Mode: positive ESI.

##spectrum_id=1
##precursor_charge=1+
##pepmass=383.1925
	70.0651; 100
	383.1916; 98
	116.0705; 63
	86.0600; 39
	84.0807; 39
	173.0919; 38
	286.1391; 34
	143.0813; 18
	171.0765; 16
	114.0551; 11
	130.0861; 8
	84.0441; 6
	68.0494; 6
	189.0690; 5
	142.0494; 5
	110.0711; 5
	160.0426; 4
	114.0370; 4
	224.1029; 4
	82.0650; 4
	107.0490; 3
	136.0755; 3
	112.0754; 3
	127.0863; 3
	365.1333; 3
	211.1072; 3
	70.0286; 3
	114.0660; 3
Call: C17H27N4O6+; most likely C17H26N4O6 as [M+H]+. No structure assigned. Estimated probability 0.91. RT = 74 s.
Fragment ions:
  383.1916 precursor
  286.1391 C12H20N3O5+ (C5H7NO lost)
  189.0690 C15H9+
  173.0919 C7H13N2O3+
  171.0765 C7H11N2O3+
  143.0813 C6H11N2O2+
  142.0494 C6H8NO3+
  130.0861 C6H12NO2+
  116.0705 C5H10NO2+
  114.0551 C5H8NO2+
  110.0711 C5H8N3+
  86.0600 C4H8NO+
  84.0807 C5H10N+
  84.0441 C4H6NO+
  70.0651 C4H8N+
  68.0494 C4H6N+
Structure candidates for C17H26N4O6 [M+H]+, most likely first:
  O=C(O)C1CCCN1C(=O)CNC(=O)C1CC(O)CN1C(=O)C1CCCN1 (in silico): 20%
  other: 80%

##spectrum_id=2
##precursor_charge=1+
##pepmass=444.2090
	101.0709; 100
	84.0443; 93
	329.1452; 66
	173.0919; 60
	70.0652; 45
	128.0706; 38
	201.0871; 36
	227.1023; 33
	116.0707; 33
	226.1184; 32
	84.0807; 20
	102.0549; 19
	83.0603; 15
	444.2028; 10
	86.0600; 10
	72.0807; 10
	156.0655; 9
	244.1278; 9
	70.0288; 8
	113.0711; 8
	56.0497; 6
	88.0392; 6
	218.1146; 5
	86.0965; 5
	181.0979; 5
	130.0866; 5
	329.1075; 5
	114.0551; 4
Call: C18H30N5O8+; most likely C18H29N5O8 as [M+H]+. No structure assigned. Estimated probability 0.98. RT = 89 s.
Fragment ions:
  329.1452 C13H21N4O6+
  329.1075 C12H17N4O7+
  227.1023 C10H15N2O4+
  226.1184 C10H16N3O3+
  201.0871 C8H13N2O4+
  181.0979 C9H13N2O2+
  173.0919 C7H13N2O3+
  156.0655 C7H10NO3+
  130.0866 C6H12NO2+
  128.0706 C6H10NO2+
  116.0707 C5H10NO2+
  114.0551 C5H8NO2+
  113.0711 C5H9N2O+
  102.0549 C4H8NO2+
  101.0709 C4H9N2O+
  88.0392 C3H6NO2+
  86.0965 C5H12N+
  86.0600 C4H8NO+
  84.0807 C5H10N+
  84.0443 C4H6NO+
  83.0603 C4H7N2+
  72.0807 C4H10N+
  70.0652 C4H8N+
  70.0288 C3H4NO+
  56.0497 C3H6N+

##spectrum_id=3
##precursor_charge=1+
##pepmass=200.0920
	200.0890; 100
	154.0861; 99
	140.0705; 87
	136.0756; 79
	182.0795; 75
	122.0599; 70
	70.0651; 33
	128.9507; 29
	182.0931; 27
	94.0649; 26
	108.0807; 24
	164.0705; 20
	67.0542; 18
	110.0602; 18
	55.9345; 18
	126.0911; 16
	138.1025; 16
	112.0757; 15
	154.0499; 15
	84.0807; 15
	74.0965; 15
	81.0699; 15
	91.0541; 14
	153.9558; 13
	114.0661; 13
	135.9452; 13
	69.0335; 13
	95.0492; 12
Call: No annotation. RT = 97 s

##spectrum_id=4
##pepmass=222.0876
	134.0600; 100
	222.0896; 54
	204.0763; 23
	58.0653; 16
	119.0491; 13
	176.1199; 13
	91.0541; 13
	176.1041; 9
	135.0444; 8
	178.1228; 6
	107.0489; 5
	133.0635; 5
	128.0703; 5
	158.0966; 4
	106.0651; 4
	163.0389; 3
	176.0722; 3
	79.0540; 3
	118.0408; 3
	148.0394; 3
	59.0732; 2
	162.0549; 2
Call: Not annotated. RT = 123 s

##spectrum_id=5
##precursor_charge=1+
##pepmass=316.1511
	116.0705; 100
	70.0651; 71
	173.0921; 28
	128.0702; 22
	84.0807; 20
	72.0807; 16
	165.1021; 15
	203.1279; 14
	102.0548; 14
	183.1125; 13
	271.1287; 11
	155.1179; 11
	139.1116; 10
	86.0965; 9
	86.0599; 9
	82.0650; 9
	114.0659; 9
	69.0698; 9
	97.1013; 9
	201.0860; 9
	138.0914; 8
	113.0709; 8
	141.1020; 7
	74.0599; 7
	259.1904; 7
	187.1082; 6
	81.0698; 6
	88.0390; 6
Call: C13H22N3O6+; most likely C13H21N3O6 as [M+H]+. No structure assigned. Estimated probability 0.90. RT = 125 s.
Fragment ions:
  271.1287 C12H19N2O5+ (CH3NO lost)
  203.1279 C10H19O4+
  201.0860 C8H13N2O4+
  187.1082 C8H15N2O3+
  183.1125 C9H15N2O2+
  173.0921 C7H13N2O3+
  165.1021 C9H13N2O+
  155.1179 C8H15N2O+
  141.1020 C7H13N2O+
  139.1116 C9H15O+
  138.0914 C8H12NO+
  128.0702 C6H10NO2+
  116.0705 C5H10NO2+
  114.0659 C4H8N3O+
  113.0709 C5H9N2O+
  102.0548 C4H8NO2+
  97.1013 C7H13+
  88.0390 C3H6NO2+
  86.0965 C5H12N+
  86.0599 C4H8NO+
  84.0807 C5H10N+
  82.0650 C5H8N+
  81.0698 C6H9+
  74.0599 C3H8NO+
  72.0807 C4H10N+
  70.0651 C4H8N+
  69.0698 C5H9+

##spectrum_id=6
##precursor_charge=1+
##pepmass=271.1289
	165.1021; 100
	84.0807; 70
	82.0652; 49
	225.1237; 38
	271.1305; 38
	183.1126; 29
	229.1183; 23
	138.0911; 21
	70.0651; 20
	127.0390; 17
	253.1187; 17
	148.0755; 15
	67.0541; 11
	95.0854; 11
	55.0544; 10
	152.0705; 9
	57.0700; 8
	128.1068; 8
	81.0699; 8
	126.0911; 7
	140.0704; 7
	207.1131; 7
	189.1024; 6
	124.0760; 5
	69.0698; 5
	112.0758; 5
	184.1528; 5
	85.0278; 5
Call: Composition C12H19N2O5+; not identified further. Class: Carboxylic acids and derivatives. Estimated probability 0.94. RT = 115 s.
Fragment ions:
  271.1305 precursor
  253.1187 C12H17N2O4+ (H2O lost)
  229.1183 C10H17N2O4+ (C2H2O lost)
  225.1237 C11H17N2O3+ (CH2O2 lost)
  207.1131 C11H15N2O2+ (CH2O2 + H2O lost)
  189.1024 C11H13N2O+ (CH6O4 lost)
  183.1126 C9H15N2O2+ (C3H4O3 lost)
  165.1021 C9H13N2O+
  152.0705 C8H10NO2+
  148.0755 C9H10NO+
  140.0704 C7H10NO2+
  138.0911 C8H12NO+
  128.1068 C7H14NO+
  127.0390 C6H7O3+
  126.0911 C7H12NO+
  124.0760 C7H10NO+
  112.0758 C6H10NO+
  95.0854 C7H11+
  85.0278 C4H5O2+
  84.0807 C5H10N+
  82.0652 C5H8N+
  81.0699 C6H9+
  70.0651 C4H8N+
  69.0698 C5H9+
  67.0541 C5H7+
  57.0700 C4H9+
  55.0544 C4H7+

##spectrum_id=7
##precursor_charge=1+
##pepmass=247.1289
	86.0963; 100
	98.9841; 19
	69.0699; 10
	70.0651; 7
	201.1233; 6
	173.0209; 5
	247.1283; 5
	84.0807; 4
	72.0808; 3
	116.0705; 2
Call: Level 3: related to the [M+H]+ ion of gamma-Glutamyl-2-aminobutyric acid, CCC(NC(=O)CCC(N)C(=O)O)C(=O)O, with +CH2 (+14.0157 Da). Formula C10H18N2O5, [M+H]+. Treat the relationship as a lead only. RT = 65 s.
Fragment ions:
  247.1283 precursor
  201.1233 C9H17N2O3+ (CH2O2 lost)
  116.0705 C5H10NO2+
  86.0963 C5H12N+
  84.0807 C5H10N+
  72.0808 C4H10N+
  69.0699 C5H9+

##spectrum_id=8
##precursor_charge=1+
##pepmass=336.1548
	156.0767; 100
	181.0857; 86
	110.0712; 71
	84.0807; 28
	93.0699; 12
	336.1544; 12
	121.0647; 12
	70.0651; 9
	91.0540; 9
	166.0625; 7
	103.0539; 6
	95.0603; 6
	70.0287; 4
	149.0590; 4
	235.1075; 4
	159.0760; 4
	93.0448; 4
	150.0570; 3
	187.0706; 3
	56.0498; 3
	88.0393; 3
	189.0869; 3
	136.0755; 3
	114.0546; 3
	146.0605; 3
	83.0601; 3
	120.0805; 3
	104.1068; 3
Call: C16H22N3O5+; most likely C16H21N3O5 as [M+H]+. No structure assigned. Estimated probability 0.97. RT = 97 s.
Fragment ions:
  336.1544 precursor
  235.1075 C12H15N2O3+
  181.0857 C10H13O3+
  156.0767 C6H10N3O2+
  149.0590 C9H9O2+
  121.0647 C8H9O+
  110.0712 C5H8N3+
  103.0539 C8H7+
  95.0603 C5H7N2+
  93.0699 C7H9+
  91.0540 C7H7+
  84.0807 C5H10N+
  70.0651 C4H8N+
  70.0287 C3H4NO+
Structure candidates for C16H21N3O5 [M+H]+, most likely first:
  COc1cc(C(C)NC(Cc2cnc[nH]2)C(=O)O)cc(OC)c1O (in silico): 15%
  other: 85%

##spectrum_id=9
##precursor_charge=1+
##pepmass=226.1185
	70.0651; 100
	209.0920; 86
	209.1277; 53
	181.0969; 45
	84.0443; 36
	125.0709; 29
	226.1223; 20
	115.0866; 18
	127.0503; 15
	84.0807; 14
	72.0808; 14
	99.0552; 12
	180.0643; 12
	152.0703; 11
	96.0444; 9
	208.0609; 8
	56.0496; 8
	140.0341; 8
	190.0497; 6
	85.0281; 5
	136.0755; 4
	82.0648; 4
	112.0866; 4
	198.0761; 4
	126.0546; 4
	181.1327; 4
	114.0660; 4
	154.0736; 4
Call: Composition C10H16N3O3+; not identified further. Estimated probability 0.98. RT = 74 s.
Fragment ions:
  209.0920 C10H13N2O3+ (NH3 lost)
  181.0969 C9H13N2O2+ (CH3NO lost)
  152.0703 C8H10NO2+ (C2H6N2O lost)
  140.0341 C6H6NO3+ (C4H10N2 lost)
  136.0755 C8H10NO+ (C2H6N2O2 lost)
  127.0503 C5H7N2O2+ (C5H9NO lost)
  126.0546 C6H8NO2+
  125.0709 C6H9N2O+
  115.0866 C5H11N2O+
  114.0660 C4H8N3O+
  112.0866 C5H10N3+
  99.0552 C4H7N2O+
  96.0444 C5H6NO+
  85.0281 C4H5O2+
  84.0807 C5H10N+
  84.0443 C4H6NO+
  82.0648 C5H8N+
  72.0808 C4H10N+
  70.0651 C4H8N+
  56.0496 C3H6N+

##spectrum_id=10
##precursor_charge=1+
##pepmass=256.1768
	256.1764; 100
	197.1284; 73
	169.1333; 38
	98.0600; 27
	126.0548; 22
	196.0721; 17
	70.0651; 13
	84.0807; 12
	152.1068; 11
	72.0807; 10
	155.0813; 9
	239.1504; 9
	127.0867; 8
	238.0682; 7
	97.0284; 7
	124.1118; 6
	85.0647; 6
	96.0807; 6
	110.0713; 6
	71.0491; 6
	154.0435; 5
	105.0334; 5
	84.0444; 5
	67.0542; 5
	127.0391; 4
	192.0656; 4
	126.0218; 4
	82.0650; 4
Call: C11H22N5O2+; most likely C11H21N5O2 as [M+H]+. No structure assigned. Estimated probability 0.96. RT = 75 s.
Fragment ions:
  256.1764 precursor
  239.1504 C11H19N4O2+ (NH3 lost)
  197.1284 C10H17N2O2+ (CH5N3 lost)
  169.1333 C9H17N2O+ (C2H5N3O lost)
  155.0813 C7H11N2O2+
  152.1068 C9H14NO+
  127.0867 C6H11N2O+
  126.0548 C6H8NO2+
  124.1118 C8H14N+
  110.0713 C5H8N3+
  105.0334 C7H5O+
  98.0600 C5H8NO+
  97.0284 C5H5O2+
  96.0807 C6H10N+
  85.0647 C5H9O+
  84.0807 C5H10N+
  84.0444 C4H6NO+
  82.0650 C5H8N+
  72.0807 C4H10N+
  71.0491 C4H7O+
  70.0651 C4H8N+
  67.0542 C5H7+
Structure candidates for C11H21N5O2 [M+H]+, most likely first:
  CC(C)C1NC(=O)C(CCCNC(=N)N)NC1=O (in silico): 11%
  other: 89%

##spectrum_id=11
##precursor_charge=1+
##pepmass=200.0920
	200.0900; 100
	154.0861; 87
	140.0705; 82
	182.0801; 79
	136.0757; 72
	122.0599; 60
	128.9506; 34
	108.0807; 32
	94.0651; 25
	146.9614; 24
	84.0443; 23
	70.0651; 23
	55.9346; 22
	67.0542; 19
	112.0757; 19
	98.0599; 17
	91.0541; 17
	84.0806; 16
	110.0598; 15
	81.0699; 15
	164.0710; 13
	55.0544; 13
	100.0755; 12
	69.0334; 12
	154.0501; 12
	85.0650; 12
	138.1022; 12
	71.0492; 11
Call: Not annotated. RT = 100 s

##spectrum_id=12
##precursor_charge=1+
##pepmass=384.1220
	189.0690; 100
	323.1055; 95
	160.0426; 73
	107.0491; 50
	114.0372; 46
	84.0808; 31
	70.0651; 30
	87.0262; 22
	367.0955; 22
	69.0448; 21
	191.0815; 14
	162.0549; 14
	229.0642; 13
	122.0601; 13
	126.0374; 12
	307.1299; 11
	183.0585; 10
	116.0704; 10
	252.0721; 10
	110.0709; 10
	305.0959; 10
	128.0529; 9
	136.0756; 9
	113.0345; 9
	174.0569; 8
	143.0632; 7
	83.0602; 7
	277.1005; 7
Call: Ion formula probably C16H22N3O6S+. Estimated probability 0.81. RT = 102 s.
Fragment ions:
  367.0955 C16H19N2O6S+ (NH3 lost)
  323.1055 C15H19N2O4S+ (CH3NO2 lost)
  307.1299 C15H19N2O5+ (CH3NOS lost)
  305.0959 C15H17N2O3S+ (CH5NO3 lost)
  277.1005 C14H17N2O2S+
  252.0721 C15H12N2S+•
  229.0642 C9H13N2O3S+
  191.0815 C10H11N2O2+
  183.0585 C8H11N2OS+
  162.0549 C9H8NO2+
  160.0426 C6H10NO2S+
  143.0632 C6H11N2S+
  136.0756 C8H10NO+
  128.0529 C6H10NS+
  126.0374 C6H8NS+
  122.0601 C7H8NO+
  116.0704 C5H10NO2+
  114.0372 C5H8NS+
  113.0345 C4H5N2O2+
  110.0709 C5H8N3+
  107.0491 C7H7O+
  87.0262 C4H7S+
  84.0808 C5H10N+
  83.0602 C4H7N2+
  70.0651 C4H8N+
  69.0448 C3H5N2+

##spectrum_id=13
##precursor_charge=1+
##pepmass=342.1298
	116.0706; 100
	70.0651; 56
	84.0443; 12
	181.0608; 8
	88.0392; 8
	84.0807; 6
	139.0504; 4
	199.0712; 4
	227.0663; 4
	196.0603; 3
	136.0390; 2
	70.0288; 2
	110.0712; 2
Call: C14H20N3O7+; most likely C14H19N3O7 as [M+H]+. No structure assigned. Estimated probability 0.91. RT = 112 s.
Fragment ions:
  181.0608 C8H9N2O3+
  139.0504 C6H7N2O2+
  116.0706 C5H10NO2+
  88.0392 C3H6NO2+
  84.0807 C5H10N+
  84.0443 C4H6NO+
  70.0651 C4H8N+
Structure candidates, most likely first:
  O=C(O)CC(NC(=O)C1CCC(=O)N1)C(=O)N1CCCC1C(=O)O as [M+H]+ (in silico): 21%
  Glu-Asp-Pro, NC(CCC(=O)O)C(=O)NC(CC(=O)O)C(=O)N1CCCC1C(=O)O as [M+H-H2O]+: 3%
  other: 76%

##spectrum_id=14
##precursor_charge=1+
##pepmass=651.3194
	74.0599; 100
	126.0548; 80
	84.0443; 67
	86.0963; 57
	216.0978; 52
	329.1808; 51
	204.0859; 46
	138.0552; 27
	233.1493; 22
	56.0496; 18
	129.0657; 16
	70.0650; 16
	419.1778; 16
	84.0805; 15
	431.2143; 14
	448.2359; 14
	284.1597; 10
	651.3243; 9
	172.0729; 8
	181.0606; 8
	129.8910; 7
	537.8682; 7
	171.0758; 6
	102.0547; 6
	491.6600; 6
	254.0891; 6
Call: C26H47N6O13+; most likely C26H46N6O13 as [M+H]+. No structure assigned. Estimated probability 0.99. RT = 162 s.
Fragment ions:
  651.3243 precursor
  431.2143 C18H31N4O8+
  419.1778 C16H27N4O9+
  284.1597 C13H22N3O4+
  254.0891 C9H12N5O4+
  233.1493 C10H21N2O4+
  216.0978 C8H14N3O4+
  204.0859 C8H14NO5+
  181.0606 C8H9N2O3+
  171.0758 C7H11N2O3+
  138.0552 C7H8NO2+
  129.0657 C5H9N2O2+
  126.0548 C6H8NO2+
  102.0547 C4H8NO2+
  86.0963 C5H12N+
  84.0805 C5H10N+
  84.0443 C4H6NO+
  74.0599 C3H8NO+
  70.0650 C4H8N+
  56.0496 C3H6N+

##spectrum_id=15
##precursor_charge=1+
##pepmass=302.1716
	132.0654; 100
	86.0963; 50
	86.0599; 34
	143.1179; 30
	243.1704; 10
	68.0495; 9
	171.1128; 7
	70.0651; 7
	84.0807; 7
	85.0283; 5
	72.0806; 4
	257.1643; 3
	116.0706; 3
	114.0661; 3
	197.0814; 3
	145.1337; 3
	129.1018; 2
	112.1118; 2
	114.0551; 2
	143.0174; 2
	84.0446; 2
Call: C13H24N3O5+; most likely C13H23N3O5 as [M+H]+. No structure assigned. Estimated probability 0.97. RT = 163 s.
Fragment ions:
  243.1704 C12H23N2O3+ (CHNO2 lost)
  171.1128 C8H15N2O2+
  143.1179 C7H15N2O+
  132.0654 C5H10NO3+
  86.0963 C5H12N+
  86.0599 C4H8NO+
  85.0283 C4H5O2+
  84.0807 C5H10N+
  70.0651 C4H8N+
  68.0495 C4H6N+
Structure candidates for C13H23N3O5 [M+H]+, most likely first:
  CC(C)CC(NC(=O)CN)C(=O)N1CC(O)CC1C(=O)O: 27%
  CCC(C)C(NC(=O)CN)C(=O)N1CC(O)CC1C(=O)O (in silico): 6%
  other: 67%

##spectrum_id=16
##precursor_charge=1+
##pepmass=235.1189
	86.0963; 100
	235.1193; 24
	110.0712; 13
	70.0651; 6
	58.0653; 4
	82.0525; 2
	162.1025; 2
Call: Composition C11H15N4O2+; not identified further. Estimated probability 0.94. RT = 72 s.
Fragment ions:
  235.1193 precursor
  110.0712 C5H8N3+
  86.0963 C5H12N+
  70.0651 C4H8N+
  58.0653 C3H8N+

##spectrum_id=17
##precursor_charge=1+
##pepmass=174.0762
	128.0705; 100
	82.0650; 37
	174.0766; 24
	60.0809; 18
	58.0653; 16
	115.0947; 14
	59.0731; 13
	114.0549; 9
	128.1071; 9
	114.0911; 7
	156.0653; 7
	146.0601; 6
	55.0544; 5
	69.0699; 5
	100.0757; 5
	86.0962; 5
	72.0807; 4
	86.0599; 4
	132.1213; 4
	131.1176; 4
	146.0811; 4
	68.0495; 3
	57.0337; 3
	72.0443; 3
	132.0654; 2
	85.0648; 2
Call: C7H12NO4+; most likely C7H11NO4 as [M+H]+. No structure assigned. Estimated probability 0.80. RT = 83 s.
Fragment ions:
  174.0766 precursor
  156.0653 C7H10NO3+ (H2O lost)
  128.0705 C6H10NO2+ (CH2O2 lost)
  114.0549 C5H8NO2+ (C2H4O2 lost)
  100.0757 C5H10NO+ (C2H2O3 lost)
  86.0962 C5H12N+ (C2O4 lost)
  82.0650 C5H8N+ (C2H4O4 lost)
  72.0807 C4H10N+
  69.0699 C5H9+
  60.0809 C3H10N+
  58.0653 C3H8N+
  55.0544 C4H7+

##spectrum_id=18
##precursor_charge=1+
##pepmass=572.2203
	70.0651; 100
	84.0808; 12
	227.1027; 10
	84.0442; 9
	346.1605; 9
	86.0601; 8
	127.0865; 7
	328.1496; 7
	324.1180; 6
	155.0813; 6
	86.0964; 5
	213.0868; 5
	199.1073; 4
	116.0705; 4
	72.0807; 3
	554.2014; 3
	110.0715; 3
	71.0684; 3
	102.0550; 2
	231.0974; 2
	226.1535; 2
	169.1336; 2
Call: C23H34N5O12+; most likely C23H33N5O12 as [M+H]+. No structure assigned. Class: Polypeptides. Estimated probability 0.93. RT = 175 s.
Fragment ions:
  346.1605 C14H24N3O7+
  328.1496 C14H22N3O6+
  324.1180 C14H18N3O6+
  227.1027 C10H15N2O4+
  213.0868 C9H13N2O4+
  199.1073 C9H15N2O3+
  155.0813 C7H11N2O2+
  127.0865 C6H11N2O+
  86.0964 C5H12N+
  86.0601 C4H8NO+
  84.0808 C5H10N+
  84.0442 C4H6NO+
  70.0651 C4H8N+
Structure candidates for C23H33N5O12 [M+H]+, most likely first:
  CC(O)C(NC(=O)C(CCC(=O)O)NC(=O)C1CCCN1C(=O)C(CC(=O)O)NC(=O)C1CCC(=O)N1)C(=O)O (in silico): 20%
  other: 80%

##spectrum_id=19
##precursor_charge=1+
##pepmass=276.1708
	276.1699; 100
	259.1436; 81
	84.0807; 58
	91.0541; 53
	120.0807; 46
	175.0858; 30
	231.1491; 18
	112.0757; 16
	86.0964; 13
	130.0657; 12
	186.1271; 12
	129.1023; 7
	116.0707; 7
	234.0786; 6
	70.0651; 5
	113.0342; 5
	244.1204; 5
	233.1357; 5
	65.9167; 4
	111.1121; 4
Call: C15H22N3O2+; most likely C15H21N3O2 as [M+H]+. No structure assigned. Class: Carboxylic acids and derivatives. Estimated probability 0.95. RT = 141 s.
Fragment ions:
  276.1699 precursor
  259.1436 C15H19N2O2+ (NH3 lost)
  231.1491 C14H19N2O+ (CH3NO lost)
  186.1271 C13H16N+ (C2H6N2O2 lost)
  175.0858 C10H11N2O+
  130.0657 C9H8N+
  129.1023 C6H13N2O+
  120.0807 C8H10N+
  116.0707 C5H10NO2+
  113.0342 C4H5N2O2+
  112.0757 C6H10NO+
  91.0541 C7H7+
  86.0964 C5H12N+
  84.0807 C5H10N+
  70.0651 C4H8N+
Structure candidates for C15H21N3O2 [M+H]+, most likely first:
  3-(4-aminobutyl)-6-benzylpiperazine-2,5-dione, NCCCCC1NC(=O)C(Cc2ccccc2)NC1=O: 17%
  CC(C)(N)CC1NC(=O)C(Cc2ccccc2)NC1=O (in silico): 5%
  other: 78%

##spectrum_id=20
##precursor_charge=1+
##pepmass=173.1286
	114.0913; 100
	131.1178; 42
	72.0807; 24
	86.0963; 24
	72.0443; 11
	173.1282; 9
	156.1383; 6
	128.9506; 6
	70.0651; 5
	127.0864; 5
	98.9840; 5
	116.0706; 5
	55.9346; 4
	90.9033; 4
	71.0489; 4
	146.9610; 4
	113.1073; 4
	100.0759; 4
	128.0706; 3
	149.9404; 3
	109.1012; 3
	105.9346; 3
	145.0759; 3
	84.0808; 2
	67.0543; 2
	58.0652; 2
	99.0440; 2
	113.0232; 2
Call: C8H16N2O2, [M+H]+: N-(4-acetamidobutyl)acetamide or an isomer (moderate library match). N(CCCCNC(C)=O)C(C)=O. RT = 79 s.
Fragment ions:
  173.1282 precursor
  131.1178 C6H15N2O+ (C2H2O lost)
  128.0706 C6H10NO2+ (C2H7N lost)
  114.0913 C6H12NO+ (C2H5NO lost)
  113.1073 C6H13N2+ (C2H4O2 lost)
  100.0759 C5H10NO+ (C3H7NO lost)
  99.0440 C5H7O2+ (C3H10N2 lost)
  86.0963 C5H12N+ (C3H5NO2 lost)
  84.0808 C5H10N+ (C3H7NO2 lost)
  72.0807 C4H10N+
  72.0443 C3H6NO+
  71.0489 C4H7O+
  70.0651 C4H8N+

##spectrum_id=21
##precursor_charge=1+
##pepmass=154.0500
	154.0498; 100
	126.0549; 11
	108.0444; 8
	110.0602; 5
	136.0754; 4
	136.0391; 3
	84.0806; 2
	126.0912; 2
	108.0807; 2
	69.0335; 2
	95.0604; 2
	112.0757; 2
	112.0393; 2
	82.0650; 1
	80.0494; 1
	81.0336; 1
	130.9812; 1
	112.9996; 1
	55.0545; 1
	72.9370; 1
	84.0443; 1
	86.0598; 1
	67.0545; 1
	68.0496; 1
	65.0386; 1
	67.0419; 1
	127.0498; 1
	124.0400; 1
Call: Composition C7H8NO3+; not identified further. Estimated probability 1.00. RT = 84 s.
Fragment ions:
  154.0498 precursor
  136.0391 C7H6NO2+ (H2O lost)
  126.0549 C6H8NO2+ (CO lost)
  124.0400 C6H6NO2+ (CH2O lost)
  112.0393 C5H6NO2+ (C2H2O lost)
  110.0602 C6H8NO+ (CO2 lost)
  108.0444 C6H6NO+ (CH2O2 lost)
  84.0443 C4H6NO+ (C3H2O2 lost)
  82.0650 C5H8N+ (C2O3 lost)
  81.0336 C5H5O+ (C2H3NO2 lost)
  80.0494 C5H6N+ (C2H2O3 lost)
  69.0335 C4H5O+ (C3H3NO2 lost)
  68.0496 C4H6N+ (C3H2O3 lost)
  67.0545 C5H7+ (C2HNO3 lost)
  65.0386 C5H5+ (C2H3NO3 lost)
  55.0545 C4H7+ (C3HNO3 lost)

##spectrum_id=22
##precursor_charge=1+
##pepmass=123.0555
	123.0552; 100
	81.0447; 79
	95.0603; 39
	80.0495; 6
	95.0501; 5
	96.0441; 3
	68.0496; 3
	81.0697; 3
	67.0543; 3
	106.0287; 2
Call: Composition C6H7N2O+; not identified further. Class: Azoles. Estimated probability 1.00. RT = 65 s.
Fragment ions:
  123.0552 precursor
  96.0441 C5H6NO+ (HCN lost)
  95.0603 C5H7N2+ (CO lost)
  81.0447 C4H5N2+ (C2H2O lost)
  80.0495 C5H6N+ (HNCO lost)

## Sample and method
Species: Mus musculus
MS platform: Q Exactive
Strain: C57BL/6J
Method: Q Exactive
Material: feces
Title: Hyperglycemic Gut Antibiotic Resilience
